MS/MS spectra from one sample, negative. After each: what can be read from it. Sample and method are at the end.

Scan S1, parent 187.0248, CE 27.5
55.0188 0.079 [C3H3O-]
59.0138 0.098 [C2H3O2-]
71.0138 0.146 [C3H3O2-]
83.0138 0.118 [C4H3O2-]
99.0088 1.000 [C4H3O3- (loss of C3H4O3)]
125.0609 0.213
127.0039 0.174 [C5H3O4- (loss of C2H4O2)]
136.9879 0.087
154.9988 0.083
187.0251 0.107 [C7H7O6- (precursor)]
What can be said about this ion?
The ion is C7H7O6-.

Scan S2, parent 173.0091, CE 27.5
71.0138 1.000 [C3H3O2-]
73.0295 0.152 [C3H5O2- (loss of C3O4)]
87.0087 0.189 [C3H3O3- (loss of C3H2O3)]
93.0346 0.322
99.0088 0.477 [C4H3O3- (loss of C2H2O3)]
111.0452 0.225
124.9881 0.291
142.9986 0.494 [C5H3O5- (loss of CH2O)]
155.0350 0.085
173.0092 0.210 [C6H5O6- (precursor)]
Identity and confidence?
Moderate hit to Dehydroascorbic acid, O=C1OC(C(O)CO)C(=O)C1=O; C6H6O6 as [M-H]-. The formula is firmer than the structure.

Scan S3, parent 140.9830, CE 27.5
59.0138 0.126
68.9982 1.000 [C3HO2- (loss of C2O3)]
70.0014 0.032
114.0098 0.106
What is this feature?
Likely formula C5H2O5 ([M-H]-, ion C5HO5-).
Structure candidates for C5H2O5 [M-H]-, most likely first: furo[3,4-d][1,3]dioxole-4,6-dione, O=C1OC(=O)C2=C1OCO2: 0.14 | 1,4-dihydroxybicyclo[2.1.0]pentane-2,3,5-trione, O=C1C(=O)C2(O)C(=O)C12O: 0.04 | something else: 0.82

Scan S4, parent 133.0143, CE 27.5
71.0138 0.670 [C3H3O2- (loss of CH2O3)]
72.9930 0.147 [C2HO3- (loss of C2H4O2)]
89.0245 0.077 [C3H5O3- (loss of CO2)]
115.0037 1.000 [C4H3O4- (loss of H2O)]
116.0071 0.033
133.0143 0.250 [C4H5O5- (precursor)]
Which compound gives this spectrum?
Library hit: Malic acid; C4H6O5; [M-H]-; O=C(O)CC(O)C(=O)O. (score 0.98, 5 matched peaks).

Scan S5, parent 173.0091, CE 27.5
59.0137 0.096 [C2H3O2- acetate or sugar cross-ring ion]
71.0138 1.000 [C3H3O2-]
73.0294 0.114 [C3H5O2- (loss of C3O4)]
83.0137 0.091 [C4H3O2- (loss of C2H2O4)]
93.0345 0.148
99.0088 0.439 [C4H3O3- (loss of C2H2O3)]
112.9881 0.478 [C4HO4- from *C1OC(=O)C(=O)C1=O]
124.9882 0.271
142.9986 0.669 [C5H3O5- (loss of CH2O)]
173.0092 0.164 [C6H5O6- (precursor)]
What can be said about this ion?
Neutral formula C6H6O6 ([M-H]-); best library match Dehydroascorbic acid, SMILES O=C1C(=O)C(=O)OC1C(O)CO.

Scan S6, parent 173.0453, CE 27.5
71.0138 1.000 [C3H3O2-]
73.0294 0.444 [C3H5O2-]
85.0295 0.315 [C4H5O2- (loss of C3H4O3)]
93.0345 0.862 [C6H5O- (loss of CH4O4)]
99.0088 0.518 [C4H3O3- (loss of C3H6O2)]
111.0087 0.181 [C5H3O3- (loss of C2H6O2)]
111.0451 0.282 [C6H7O2- (loss of CH2O3)]
124.9879 0.305
137.0245 0.205 [C7H5O3- (loss of 2 H2O)]
142.9985 0.474 [C5H3O5- (loss of C2H6)]
Annotation?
The ion is C7H9O5-.

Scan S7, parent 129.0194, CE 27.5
55.0188 0.149 [C3H3O- (loss of C2H2O3)]
57.0345 0.730 [C3H5O- (loss of C2O3)]
59.0138 0.115 [C2H3O2- (loss of C3H2O2)]
67.0189 1.000 [C4H3O- (loss of CH2O3)]
68.9981 0.169 [C3HO2- (loss of C2H4O2)]
71.0139 0.335 [C3H3O2- (loss of C2H2O2)]
72.9930 0.199 [C2HO3- (loss of C3H4O)]
73.0294 0.163 [C3H5O2- (loss of C2O2)]
85.0294 0.450 [C4H5O2- (loss of CO2)]
129.0196 0.398 [C5H5O4- (precursor)]
What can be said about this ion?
The ion is C5H5O4-.

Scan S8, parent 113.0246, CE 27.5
55.0187 0.100 [C3H3O- (loss of C2H2O2)]
57.0345 0.324 [C3H5O- (loss of C2O2)]
68.9957 0.170
69.0345 0.120 [C4H5O- (loss of CO2)]
83.0140 0.049 [C4H3O2- (loss of CH2O)]
84.0218 0.194
85.0295 1.000 [C4H5O2- (loss of CO)]
86.0330 0.034
113.0244 0.195 [C5H5O3- (precursor)]
What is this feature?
Likely formula C5H6O3 ([M-H]-, ion C5H5O3-).
Structure candidates for C5H6O3 [M-H]-, most likely first: CC1=C(O)C(=O)CO1: 0.37 | 2-hydroxypent-2-enedial, O=CCC=C(O)C=O: 0.12 | 2-hydroxy-5-methylfuran-3-one, CC1=CC(=O)C(O)O1: 0.04 | something else: 0.47

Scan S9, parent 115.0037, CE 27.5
71.0138 1.000 [C3H3O2- (loss of CO2)]
72.0173 0.035
115.0038 0.109 [C4H3O4- (precursor)]
Best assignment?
Likely formula C4H4O4 ([M-H]-, ion C4H3O4-).
Structure candidates for C4H4O4 [M-H]-, most likely first: Fumaric acid, O=C(O)C=CC(=O)O: 0.48 | 2-oxooxetane-3-carboxylic acid, O=C(O)C1COC1=O: 0.09 | 2-methyl-3-oxooxirane-2-carboxylic acid, CC1(C(=O)O)OC1=O: 0.05 | something else: 0.38

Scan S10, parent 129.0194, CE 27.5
55.0187 0.199 [C3H3O- (loss of C2H2O3)]
57.0345 0.448 [C3H5O- (loss of C2O3)]
67.0189 1.000 [C4H3O- (loss of CH2O3)]
68.9982 0.094 [C3HO2- (loss of C2H4O2)]
71.0137 0.145 [C3H3O2- (loss of C2H2O2)]
72.9930 0.126 [C2HO3- (loss of C3H4O)]
85.0295 0.498 [C4H5O2- (loss of CO2)]
87.0089 0.076 [C3H3O3- (loss of C2H2O)]
100.9881 0.076 [C3HO4- (loss of C2H4)]
129.0193 0.399 [C5H5O4- (precursor)]
Annotation?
The ion is C5H5O4-.

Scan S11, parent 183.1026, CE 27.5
83.0503 0.037
85.0659 0.076 [C5H9O- (loss of C5H6O2)]
97.0659 0.085 [C6H9O- (loss of C4H6O2)]
123.0815 0.048 [C8H11O- (loss of C2H4O2)]
139.1129 1.000 [C9H15O- (loss of CO2)]
183.1025 0.049 [C10H15O3- (precursor)]
Annotation?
Likely formula C10H16O3 ([M-H]-, ion C10H15O3-).

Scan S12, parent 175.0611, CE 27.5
59.0138 0.204 [C2H3O2- acetate or sugar cross-ring ion]
71.0138 0.052
85.0659 0.420 [C5H9O- (loss of C2H2O4)]
87.0087 0.067
113.0608 0.398 [C6H9O2- (loss of CH2O3)]
115.0038 0.085
115.0401 1.000 [C5H7O3- from *C(O)(C(=O)O)C(C)C]
131.0713 0.080 [C6H11O3- (loss of CO2)]
157.0504 0.085 [C7H9O4- (loss of H2O)]
175.0612 0.600 [C7H11O5- (precursor)]
What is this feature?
Neutral formula C7H12O5 ([M-H]-); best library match 2-Isopropylmalic acid, SMILES OC(CC(=O)O)(C(=O)O)C(C)C. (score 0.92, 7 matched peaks).

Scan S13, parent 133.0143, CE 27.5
71.0138 0.691 [C3H3O2- (loss of CH2O3)]
72.9931 0.176 [C2HO3- (loss of C2H4O2)]
89.0244 0.082 [C3H5O3- (loss of CO2)]
115.0037 1.000 [C4H3O4- (loss of H2O)]
116.0071 0.031
133.0143 0.253 [C4H5O5- (precursor)]
What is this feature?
The ion is C4H5O5-.

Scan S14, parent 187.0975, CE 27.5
57.0345 0.037 [C3H5O-]
97.0659 0.113 [C6H9O- (loss of C3H6O3)]
123.0816 0.056 [C8H11O- (loss of CH2O2 + H2O)]
125.0972 1.000 [C8H13O- (loss of CH2O3)]
187.0975 0.517 [C9H15O4- (precursor)]
What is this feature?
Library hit: Azelaic acid; C9H16O4; [M-H]-; O=C(O)CCCCCCCC(=O)O.

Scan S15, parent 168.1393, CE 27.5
58.0297 1.000 [C2H4NO-]
61.9882 0.078
82.9542 0.100
96.0457 0.093 [C5H6NO- (loss of C5H12)]
123.0086 0.078
125.0246 0.273
125.9855 0.039
132.8680 0.182
153.0068 0.493
168.1376 0.088 [C10H18NO- (precursor)]
What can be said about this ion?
Likely formula C10H19NO ([M-H]-, ion C10H18NO-).

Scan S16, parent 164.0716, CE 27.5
69.0918 0.052
72.0091 0.383 [C2H2NO2- (loss of C7H8)]
91.0552 0.049 [C7H7- from *Cc1ccccc1]
103.0552 0.054 [C8H7- (loss of CH3NO2)]
147.0452 1.000 [C9H7O2- (loss of NH3)]
164.0716 0.531 [C9H10NO2- (precursor)]
Which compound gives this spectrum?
[M-H]- of C9H11NO2: Phenylalanine, NC(Cc1ccccc1)C(=O)O. Likely class: Carboxylic acids and derivatives.
Structure candidates for C9H11NO2 [M-H]-, most likely first: Phenylalanine, NC(Cc1ccccc1)C(=O)O: 0.97 | something else: 0.03

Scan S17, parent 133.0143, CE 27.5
71.0138 0.635 [C3H3O2- (loss of CH2O3)]
72.9930 0.175 [C2HO3- (loss of C2H4O2)]
89.0243 0.076 [C3H5O3- (loss of CO2)]
115.0036 1.000 [C4H3O4- (loss of H2O)]
133.0143 0.250 [C4H5O5- (precursor)]
What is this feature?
The ion is C4H5O5-. Likely class: Hydroxy acids and derivatives.

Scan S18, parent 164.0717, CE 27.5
80.0503 0.027 [C5H6N- (loss of C4H4O2)]
108.0819 0.016 [C7H10N- (loss of C2O2)]
120.0454 0.019 [C7H6NO- (loss of C2H4O)]
120.0536 0.018
121.0296 0.095 [C7H5O2- (loss of C2H5N)]
121.0534 0.121 [C7H7NO-•]
136.0405 0.020 [C7H6NO2- (loss of C2H4)]
136.0767 0.140 [C8H10NO- (loss of CO)]
149.0482 0.097 [C8H7NO2-•]
164.0716 1.000 [C9H10NO2- (precursor)]
Annotation?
Likely formula C9H11NO2 ([M-H]-, ion C9H10NO2-).

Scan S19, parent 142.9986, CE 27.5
53.0031 0.155 [C3HO- (loss of C2H2O4)]
59.0137 0.102 [C2H3O2- (loss of C3O3)]
71.0138 0.457 [C3H3O2- (loss of C2O3)]
85.0294 0.086
96.9930 0.265 [C4HO3- (loss of CH2O2)]
99.0451 0.137
112.9883 0.222 [C4HO4- (loss of CH2O)]
124.9881 0.894
140.9831 0.113
142.9986 1.000 [C5H3O5- (precursor)]
Best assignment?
The ion is C5H3O5-.

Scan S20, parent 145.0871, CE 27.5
99.0816 1.000 [C6H11O- (loss of CH2O2)]
100.0850 0.045
101.0607 0.047 [C5H9O2- (loss of C2H4O)]
118.0299 0.031
145.0870 0.516 [C7H13O3- (precursor)]
What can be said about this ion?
The ion is C7H13O3-.

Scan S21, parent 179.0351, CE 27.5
59.0138 0.155 [C2H3O2-]
71.0138 0.101 [C3H3O2-]
75.0087 0.042 [C2H3O3-]
87.0088 0.057 [C3H3O3- (loss of C6H4O)]
89.0244 0.050
91.0553 0.454 [C7H7- (loss of C2O4)]
135.0453 1.000 [C8H7O2- (loss of CO2)]
161.0457 0.043
179.0351 0.115 [C9H7O4- (precursor)]
Annotation?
Likely formula C9H8O4 ([M-H]-, ion C9H7O4-).

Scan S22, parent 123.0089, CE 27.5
68.9981 0.041 [C3HO2- (loss of C3H2O)]
94.0299 0.038
95.0138 1.000 [C5H3O2- (loss of CO)]
96.0172 0.048
123.0089 0.716 [C6H3O3- (precursor)]
Which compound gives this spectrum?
Likely formula C6H4O3 ([M-H]-, ion C6H3O3-). Likely class: Organooxygen compounds.
Structure candidates for C6H4O3 [M-H]-, most likely first: O=C1C=CC(O)=CC1=O (in silico): 0.15 | 3-Hydroxy-o-benzochinon, O=C1C=CC=C(O)C1=O: 0.04 | something else: 0.81

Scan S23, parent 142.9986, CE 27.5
53.0031 0.144 [C3HO- (loss of C2H2O4)]
59.0138 0.079 [C2H3O2- (loss of C3O3)]
71.0138 0.373 [C3H3O2- (loss of C2O3)]
87.0087 0.072 [C3H3O3- (loss of C2O2)]
96.9932 0.151 [C4HO3- (loss of CH2O2)]
112.9880 0.224 [C4HO4- (loss of CH2O)]
115.0037 0.069 [C4H3O4- (loss of CO)]
124.9880 0.591
140.9831 0.098
142.9986 1.000 [C5H3O5- (precursor)]
Identity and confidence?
The ion is C5H3O5-.

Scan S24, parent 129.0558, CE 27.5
55.0188 0.129 [C3H3O- (loss of C3H6O2)]
57.0344 0.223 [C3H5O- (loss of C3H4O2)]
73.0294 0.131 [C3H5O2- (loss of C3H4O)]
83.0502 0.186 [C5H7O- (loss of CH2O2)]
85.0294 0.438 [C4H5O2- (loss of C2H4O)]
85.0658 1.000 [C5H9O- (loss of CO2)]
88.0405 0.196
111.0452 0.330 [C6H7O2- (loss of H2O)]
112.0403 0.154
129.0556 0.494 [C6H9O3- (precursor)]
Best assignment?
The ion is C6H9O3-.

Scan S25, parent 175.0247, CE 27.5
59.0138 0.364 [C2H3O2-]
71.0138 0.382 [C3H3O2-]
72.9931 0.038 [C2HO3-]
73.0295 0.032 [C3H5O2-]
85.0297 0.032 [C4H5O2- (loss of C2H2O4)]
87.0087 0.860 [C3H3O3- (loss of C3H4O3)]
115.0037 1.000 [C4H3O4- (loss of C2H4O2)]
175.0248 0.280 [C6H7O6- (precursor)]
Identity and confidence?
[M-H]-, C6H8O6, O=C1OC(C(O)CO)C(O)=C1O, Ascorbic acid [level 2] The spectrum does not separate it from OCC(O)c1oc(O)c(O)c1O. Class: Organoheterocyclic compounds > Dihydrofurans.

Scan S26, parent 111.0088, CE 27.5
55.0188 0.283 [C3H3O- (loss of C2O2)]
67.0189 0.085 [C4H3O- (loss of CO2)]
78.9590 0.236
83.0139 1.000 [C4H3O2- (loss of CO)]
84.0170 0.040
111.0088 0.299 [C5H3O3- (precursor)]
Annotation?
Likely formula C5H4O3 ([M-H]-, ion C5H3O3-).
Structure candidates for C5H4O3 [M-H]-, most likely first: 3-hydroxy-2H-pyran-2-one, O=c1occcc1O: 0.30 | 5-hydroxyfuran-2-carbaldehyde, O=Cc1ccc(O)o1: 0.11 | 3-hydroxyfuran-2-carbaldehyde, O=Cc1occc1O: 0.06 | 5-hydroxypyran-2-one, O=c1ccc(O)co1: 0.05 | 5-hydroxycyclopent-3-ene-1,2-dione, O=C1C=CC(O)C1=O (in silico): 0.03 | something else: 0.45

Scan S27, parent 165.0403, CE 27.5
59.0138 0.150 [C2H3O2-]
71.0138 0.054 [C3H3O2- (loss of C2H6O4)]
72.9930 0.061 [C2HO3- (loss of C3H8O3)]
75.0087 1.000 [C2H3O3- (loss of C3H6O3)]
87.0088 0.293 [C3H3O3- (loss of C2H6O3)]
99.0089 0.072 [C4H3O3- (loss of CH6O3)]
105.0193 0.211 [C3H5O4- (loss of C2H4O2)]
129.0194 0.085 [C5H5O4- (loss of 2 H2O)]
147.0299 0.111 [C5H7O5- (loss of H2O)]
165.0404 0.694 [C5H9O6- (precursor)]
What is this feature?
The ion is C5H9O6-.

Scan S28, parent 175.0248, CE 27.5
59.0138 0.330 [C2H3O2-]
71.0138 0.342 [C3H3O2-]
73.0295 0.034 [C3H5O2-]
87.0087 0.855 [C3H3O3- (loss of C3H4O3)]
115.0037 1.000 [C4H3O4- (loss of C2H4O2)]
175.0247 0.287 [C6H7O6- (precursor)]
What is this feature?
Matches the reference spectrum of Ascorbic acid. Formula C6H8O6, ion [M-H]-, structure O=C1OC(C(O)CO)C(O)=C1O. The isomer OCC(O)c1oc(O)c(O)c1O fits about as well. Belongs to Dihydrofurans.

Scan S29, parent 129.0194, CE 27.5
55.0186 0.125 [C3H3O- (loss of C2H2O3)]
57.0345 0.448 [C3H5O- (loss of C2O3)]
59.0136 0.040 [C2H3O2- (loss of C3H2O2)]
67.0189 1.000 [C4H3O- (loss of CH2O3)]
68.9981 0.048
71.0138 0.054 [C3H3O2- (loss of C2H2O2)]
73.0294 0.064
85.0294 0.183 [C4H5O2- (loss of CO2)]
102.9399 0.044
129.0193 0.176 [C5H5O4- (precursor)]
What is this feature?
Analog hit: shikimic acid | O=C(O)C1=CC(O)C(O)C(O)C1 | [M-H-H2O]- | delta -26.0157 | -C2H2. Ion formula C5H5O4-. Treat the relationship as a lead only. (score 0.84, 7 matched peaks).

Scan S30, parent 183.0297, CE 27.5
111.0089 0.032 [C5H3O3- (loss of C3H4O2)]
124.0166 0.536 [C6H4O3-•]
136.9881 0.029
139.0038 0.043
140.0116 0.055 [C6H4O4-•]
168.0063 0.140 [C7H4O5-•]
183.0298 1.000 [C8H7O5- (precursor)]
Which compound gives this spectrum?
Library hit: Methylgallate; C8H8O5; [M-H]-; COC(=O)c1cc(O)c(O)c(O)c1. Compound class: Benzenoids / Benzene and substituted derivatives.

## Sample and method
Study organism: Bergenia purpurascens
Acquired on: Q Exactive
Project: Reference metabolome of Bergenia purpurascens, several tissues, redundant spectra removed
